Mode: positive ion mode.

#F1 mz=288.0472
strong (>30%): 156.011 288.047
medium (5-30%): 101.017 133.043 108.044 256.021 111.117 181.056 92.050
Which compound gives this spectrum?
C10H14N3O3S2+; most likely C10H13N3O3S2 as [M+H]+. No structure assigned. Estimated probability 0.97. RT = 10.1 min.
Assigned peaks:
- 288.047 = C10H14N3O3S2+ precursor
- 256.021 = C9H10N3O2S2+
- 156.011 = C6H6NO2S+
- 133.043 = C4H9N2OS+
- 108.044 = C6H6NO+
- 101.017 = C3H5N2S+
- 92.050 = C6H6N+

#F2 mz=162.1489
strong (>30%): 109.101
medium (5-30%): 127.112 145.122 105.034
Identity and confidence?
C8H20NO2+; most likely C8H16O2 as [M+NH4]+. No structure assigned. Estimated probability 0.96. RT = 11.8 min.
Assigned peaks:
- 145.122 = C8H17O2+
- 127.112 = C8H15O+
- 109.101 = C8H13+

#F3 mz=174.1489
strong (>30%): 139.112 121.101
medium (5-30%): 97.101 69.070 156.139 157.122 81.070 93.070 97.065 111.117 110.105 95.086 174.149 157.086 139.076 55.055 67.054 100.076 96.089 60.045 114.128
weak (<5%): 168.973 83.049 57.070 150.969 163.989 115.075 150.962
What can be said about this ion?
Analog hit: Allyl hexanoate | C=CCOC(=O)CCCCC | [M+H]+ | delta +17.0265 | +H3N. 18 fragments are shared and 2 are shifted. That gives C9H20NO2+. Treat the relationship as a lead only. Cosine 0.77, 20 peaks. RT = 11.2 min.
Assigned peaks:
- 174.149 = C9H20NO2+ precursor
- 157.122 = C9H17O2+
- 156.139 = C9H18NO+
- 139.112 = C9H15O+
- 121.101 = C9H13+
- 115.075 = C6H11O2+
- 114.128 = C7H16N+
- 111.117 = C8H15+
- 100.076 = C5H10NO+
- 97.101 = C7H13+
- 97.065 = C6H9O+
- 95.086 = C7H11+
- 93.070 = C7H9+
- 83.049 = C5H7O+
- 81.070 = C6H9+
- 69.070 = C5H9+
- 67.054 = C5H7+
- 60.045 = C2H6NO+
- 57.070 = C4H9+
- 55.055 = C4H7+

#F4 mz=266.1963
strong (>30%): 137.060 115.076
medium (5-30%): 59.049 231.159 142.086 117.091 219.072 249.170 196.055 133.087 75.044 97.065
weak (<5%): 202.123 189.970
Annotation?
C12H28NO5+; most likely C12H24O5 as [M+NH4]+. No structure assigned. Estimated probability 0.97. RT = 11.9 min.
Assigned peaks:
- 249.170 = C12H25O5+
- 231.159 = C12H23O4+
- 137.060 = C8H9O2+
- 133.087 = C6H13O3+
- 117.091 = C6H13O2+
- 115.076 = C6H11O2+
- 97.065 = C6H9O+
- 75.044 = C3H7O2+
- 59.049 = C3H7O+

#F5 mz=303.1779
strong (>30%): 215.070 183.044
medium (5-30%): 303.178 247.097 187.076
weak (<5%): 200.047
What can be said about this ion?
No annotation. RT = 11.5 min

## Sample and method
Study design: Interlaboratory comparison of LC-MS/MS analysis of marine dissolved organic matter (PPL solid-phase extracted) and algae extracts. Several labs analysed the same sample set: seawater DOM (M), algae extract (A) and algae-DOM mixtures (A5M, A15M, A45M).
Run type: pooled QC
Method: laboratory 24
Data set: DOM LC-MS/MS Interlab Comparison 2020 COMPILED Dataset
